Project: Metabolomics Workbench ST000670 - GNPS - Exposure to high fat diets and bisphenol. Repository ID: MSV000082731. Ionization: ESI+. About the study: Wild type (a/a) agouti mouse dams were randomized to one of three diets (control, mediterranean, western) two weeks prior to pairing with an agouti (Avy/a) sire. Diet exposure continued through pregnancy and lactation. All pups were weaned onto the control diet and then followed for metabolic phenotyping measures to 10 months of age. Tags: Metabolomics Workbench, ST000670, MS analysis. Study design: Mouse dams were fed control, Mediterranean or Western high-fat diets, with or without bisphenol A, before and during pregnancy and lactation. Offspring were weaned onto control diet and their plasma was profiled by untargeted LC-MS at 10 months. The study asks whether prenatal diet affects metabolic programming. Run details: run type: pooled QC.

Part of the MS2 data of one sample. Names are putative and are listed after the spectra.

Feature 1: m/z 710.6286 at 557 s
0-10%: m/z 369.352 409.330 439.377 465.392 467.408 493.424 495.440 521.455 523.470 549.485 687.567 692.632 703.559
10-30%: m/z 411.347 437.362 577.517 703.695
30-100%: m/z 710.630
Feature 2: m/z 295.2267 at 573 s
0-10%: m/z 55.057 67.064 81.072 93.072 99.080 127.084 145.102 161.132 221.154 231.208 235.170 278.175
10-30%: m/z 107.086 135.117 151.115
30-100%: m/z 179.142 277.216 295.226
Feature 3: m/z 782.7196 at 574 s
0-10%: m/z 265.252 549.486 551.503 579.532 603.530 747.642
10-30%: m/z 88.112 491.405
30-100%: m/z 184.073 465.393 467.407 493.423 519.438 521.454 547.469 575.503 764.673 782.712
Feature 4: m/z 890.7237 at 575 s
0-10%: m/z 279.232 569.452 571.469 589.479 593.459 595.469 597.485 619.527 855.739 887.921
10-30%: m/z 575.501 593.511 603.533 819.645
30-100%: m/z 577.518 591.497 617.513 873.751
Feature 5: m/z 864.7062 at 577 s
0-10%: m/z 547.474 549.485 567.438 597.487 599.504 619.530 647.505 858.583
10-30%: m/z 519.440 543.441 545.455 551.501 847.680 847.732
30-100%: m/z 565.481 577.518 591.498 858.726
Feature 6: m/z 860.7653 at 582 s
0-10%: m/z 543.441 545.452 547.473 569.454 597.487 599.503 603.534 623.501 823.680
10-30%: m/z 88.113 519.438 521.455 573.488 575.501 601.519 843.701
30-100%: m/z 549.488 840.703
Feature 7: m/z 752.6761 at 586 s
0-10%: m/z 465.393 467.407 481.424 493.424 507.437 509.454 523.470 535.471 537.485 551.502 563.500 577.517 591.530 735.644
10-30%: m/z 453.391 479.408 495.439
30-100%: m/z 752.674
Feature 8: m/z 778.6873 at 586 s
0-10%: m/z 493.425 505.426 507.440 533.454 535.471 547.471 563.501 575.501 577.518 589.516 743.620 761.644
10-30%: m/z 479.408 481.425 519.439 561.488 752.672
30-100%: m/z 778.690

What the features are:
1 (710.6286): triacylglycerol; TG 40:1; C43H80O6; [M+NH4]+.
Peak assignments: 369.352 C27H45+ | 409.330 C25H45O4+ | 411.347 C25H47O4+ | 437.362 C27H49O4+ | 439.377 C27H51O4+ | 465.392 C29H53O4+ | 467.408 C29H55O4+ | 493.424 C31H57O4+ | 495.440 C31H59O4+ | 521.455 C33H61O4+ | 523.470 C33H63O4+ | 549.485 C35H65O4+ | 577.517 C37H69O4+ | 710.630 precursor
2 (295.2267): Ion formula C18H31O3+; adduct and structure open. (p = 1.00).
Peak assignments: 99.080 C6H11O+ | 107.086 C8H11+ | 135.117 C10H15+ | 145.102 C11H13+ | 161.132 C12H17+ | 179.142 C12H19O+ | 221.154 C14H21O2+ (C4H10O lost) | 235.170 C15H23O2+ (C3H8O lost) | 277.216 C18H29O2+ (H2O lost) | 295.226 precursor
3 (782.7196): Precursor ion composition C48H96NO6+; no structure assigned.
Peak assignments: 88.112 C5H14N+ | 184.073 C9H12O4+• | 467.407 C29H55O4+ | 551.503 C35H67O4+
4 (890.7237): Best ion formula, uncertain: C57H96NO6+.
Peak assignments: 571.469 C37H63O4+ | 575.501 C37H67O4+ | 577.518 C37H69O4+ | 591.497 C37H67O5+ | 593.511 C37H69O5+ | 595.469 C39H63O4+ | 597.485 C39H65O4+ | 603.533 C39H71O4+ | 617.513 C39H69O5+ | 819.645 C53H87O6+ (C4H9N lost)
5 (864.7062): Best ion formula, uncertain: C55H94NO6+.
Peak assignments: 519.440 C33H59O4+ | 543.441 C35H59O4+ | 545.455 C35H61O4+ | 547.474 C35H63O4+ | 549.485 C35H65O4+ | 551.501 C35H67O4+ | 565.481 C35H65O5+ | 567.438 C37H59O4+ | 577.518 C37H69O4+ | 591.498 C37H67O5+ | 597.487 C39H65O4+ | 599.504 C39H67O4+ | 619.530 C39H71O5+ | 647.505 C43H67O4+ | 847.680 C55H91O6+ (NH3 lost)
6 (860.7653): Precursor ion composition C54H102NO6+; no structure assigned.
Peak assignments: 88.113 C5H14N+ | 519.438 C33H59O4+ | 521.455 C33H61O4+ | 547.473 C35H63O4+ | 549.488 C35H65O4+ | 573.488 C37H65O4+ | 575.501 C37H67O4+ | 601.519 C39H69O4+ | 603.534 C39H71O4+
7 (752.6761): Ion formula C46H90NO6+; adduct and structure open. Likely class: Glycerolipids.
Peak assignments: 453.391 C28H53O4+ | 465.393 C29H53O4+ | 467.407 C29H55O4+ | 479.408 C30H55O4+ | 481.424 C30H57O4+ | 493.424 C31H57O4+ | 495.439 C31H59O4+ | 509.454 C32H61O4+ | 523.470 C33H63O4+ | 535.471 C34H63O4+ | 537.485 C34H65O4+ | 551.502 C35H67O4+ | 577.517 C37H69O4+ | 752.674 precursor
8 (778.6873): Ion formula C48H92NO6+; adduct and structure open. Likely class: Glycerolipids.
Peak assignments: 479.408 C30H55O4+ | 481.425 C30H57O4+ | 493.425 C31H57O4+ | 505.426 C32H57O4+ | 507.440 C32H59O4+ | 519.439 C33H59O4+ | 533.454 C34H61O4+ | 535.471 C34H63O4+ | 547.471 C35H63O4+ | 561.488 C36H65O4+ | 563.501 C36H67O4+ | 575.501 C37H67O4+ | 577.518 C37H69O4+ | 589.516 C38H69O4+ | 752.672 C46H90NO6+ (C2H2 lost) | 778.690 precursor
